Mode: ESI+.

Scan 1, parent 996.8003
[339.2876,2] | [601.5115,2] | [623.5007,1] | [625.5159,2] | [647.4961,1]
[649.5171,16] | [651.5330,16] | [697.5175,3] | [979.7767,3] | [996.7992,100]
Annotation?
[M+NH4]+ of TG 62:12, C65H102O6 (rule-based lipid annotation). Eluted at 10.2 min.
Peaks:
m/z 339.2876 C21H39O3+
m/z 623.5007 C41H67O4+
m/z 625.5159 C41H69O4+
m/z 649.5171 C43H69O4+
m/z 651.5330 C43H71O4+
m/z 697.5175 C47H69O4+
m/z 979.7767 C65H103O6+ loss of NH3
m/z 996.7992 C65H106NO6+ (precursor)

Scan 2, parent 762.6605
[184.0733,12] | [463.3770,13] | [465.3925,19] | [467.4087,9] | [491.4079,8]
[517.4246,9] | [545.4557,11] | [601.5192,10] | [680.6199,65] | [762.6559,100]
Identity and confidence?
Ion formula C47H88NO6+; adduct and structure open. Confidence 0.98. Eluted at 9.3 min.
Peaks:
m/z 184.0733 C9H12O4+•
m/z 463.3770 C29H51O4+
m/z 465.3925 C29H53O4+
m/z 467.4087 C29H55O4+
m/z 491.4079 C31H55O4+
m/z 517.4246 C33H57O4+
m/z 545.4557 C35H61O4+
m/z 601.5192 C39H69O4+
m/z 680.6199 C42H82NO5+ loss of C5H6O
m/z 762.6559 C47H88NO6+ (precursor)

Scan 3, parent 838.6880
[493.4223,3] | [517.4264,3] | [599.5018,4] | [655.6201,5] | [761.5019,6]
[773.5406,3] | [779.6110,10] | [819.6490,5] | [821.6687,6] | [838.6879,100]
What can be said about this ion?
Lipid: TG 50:7 (C53H88O6, [M+NH4]+). Eluted at 9.5 min.
Peaks:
m/z 493.4223 C31H57O4+
m/z 517.4264 C33H57O4+
m/z 599.5018 C39H67O4+
m/z 821.6687 C53H89O6+ loss of NH3
m/z 838.6879 C53H92NO6+ (precursor)

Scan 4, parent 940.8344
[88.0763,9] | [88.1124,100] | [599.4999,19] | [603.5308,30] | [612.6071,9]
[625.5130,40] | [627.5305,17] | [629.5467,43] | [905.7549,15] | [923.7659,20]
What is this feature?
Ion formula C60H110NO6+; adduct and structure open. Confidence 0.91. Eluted at 10.1 min.
Peaks:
m/z 599.4999 C39H67O4+
m/z 603.5308 C39H71O4+
m/z 612.6071 C42H78NO+
m/z 627.5305 C41H71O4+
m/z 629.5467 C41H73O4+

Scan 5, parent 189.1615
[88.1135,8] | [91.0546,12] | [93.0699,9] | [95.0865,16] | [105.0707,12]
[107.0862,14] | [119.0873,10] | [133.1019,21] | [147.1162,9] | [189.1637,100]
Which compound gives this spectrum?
Ion formula C14H21+; adduct and structure open. Confidence 0.92. Eluted at 10.9 min.
Peaks:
m/z 91.0546 C7H7+ loss of C7H14
m/z 93.0699 C7H9+ loss of C7H12
m/z 95.0865 C7H11+ loss of C7H10
m/z 105.0707 C8H9+ loss of C6H12
m/z 107.0862 C8H11+ loss of C6H10
m/z 133.1019 C10H13+ loss of C4H8
m/z 147.1162 C11H15+ loss of C3H6
m/z 189.1637 C14H21+ (precursor)

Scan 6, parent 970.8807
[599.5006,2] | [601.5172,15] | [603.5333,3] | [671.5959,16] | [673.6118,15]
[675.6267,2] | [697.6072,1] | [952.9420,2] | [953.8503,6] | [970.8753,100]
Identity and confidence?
Lipid: TG 59:4 (C62H112O6, [M+NH4]+). Only the total of carbons and double bonds is known. Eluted at 10.9 min.
Peaks:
m/z 599.5006 C39H67O4+
m/z 601.5172 C39H69O4+
m/z 603.5333 C39H71O4+
m/z 671.5959 C44H79O4+
m/z 673.6118 C44H81O4+
m/z 675.6267 C44H83O4+
m/z 953.8503 C62H113O6+ loss of NH3
m/z 970.8753 C62H116NO6+ (precursor)

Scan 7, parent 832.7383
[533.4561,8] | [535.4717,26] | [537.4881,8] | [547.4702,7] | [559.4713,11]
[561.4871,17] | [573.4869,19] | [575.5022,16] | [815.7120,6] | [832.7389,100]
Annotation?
Ion formula C52H98NO6+; adduct and structure open. Likely class: Glycerolipids. Confidence 1.00. Eluted at 10.0 min.
Peaks:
m/z 533.4561 C34H61O4+
m/z 535.4717 C34H63O4+
m/z 537.4881 C34H65O4+
m/z 547.4702 C35H63O4+
m/z 559.4713 C36H63O4+
m/z 561.4871 C36H65O4+
m/z 573.4869 C37H65O4+
m/z 575.5022 C37H67O4+
m/z 815.7120 C52H95O6+ loss of NH3
m/z 832.7389 C52H98NO6+ (precursor)

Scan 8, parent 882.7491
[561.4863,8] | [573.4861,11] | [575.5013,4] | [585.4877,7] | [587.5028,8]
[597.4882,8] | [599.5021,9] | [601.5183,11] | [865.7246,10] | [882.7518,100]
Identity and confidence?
Ion formula C56H100NO6+; adduct and structure open. Confidence 0.97. Eluted at 10.0 min.
Peaks:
m/z 561.4863 C36H65O4+
m/z 573.4861 C37H65O4+
m/z 575.5013 C37H67O4+
m/z 585.4877 C38H65O4+
m/z 587.5028 C38H67O4+
m/z 597.4882 C39H65O4+
m/z 599.5021 C39H67O4+
m/z 601.5183 C39H69O4+
m/z 865.7246 C56H97O6+ loss of NH3
m/z 882.7518 C56H100NO6+ (precursor)

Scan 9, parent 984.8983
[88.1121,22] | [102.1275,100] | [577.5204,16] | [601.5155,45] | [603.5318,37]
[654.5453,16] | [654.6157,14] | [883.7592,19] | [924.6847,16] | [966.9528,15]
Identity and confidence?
Ion formula C63H118NO6+; adduct and structure open. Confidence 1.00. Eluted at 10.5 min.
Peaks:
m/z 577.5204 C37H69O4+
m/z 601.5155 C39H69O4+
m/z 603.5318 C39H71O4+
m/z 654.6157 C44H80NO2+

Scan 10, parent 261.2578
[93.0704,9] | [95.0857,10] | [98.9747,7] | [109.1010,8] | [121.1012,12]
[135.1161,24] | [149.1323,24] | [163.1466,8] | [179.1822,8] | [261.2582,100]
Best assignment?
Ion formula C19H33+; adduct and structure open. Likely class: Unsaturated hydrocarbons. Confidence 1.00. Eluted at 10.7 min.
Peaks:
m/z 93.0704 C7H9+
m/z 95.0857 C7H11+
m/z 109.1010 C8H13+
m/z 121.1012 C9H13+
m/z 135.1161 C10H15+
m/z 149.1323 C11H17+
m/z 261.2582 C19H33+ (precursor)

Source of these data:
Species: Homo sapiens
Preparation in this study: Serum lipid extraction.
Method: LC-QTOF positive mode
Clinical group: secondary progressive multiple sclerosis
Material: serum
Title: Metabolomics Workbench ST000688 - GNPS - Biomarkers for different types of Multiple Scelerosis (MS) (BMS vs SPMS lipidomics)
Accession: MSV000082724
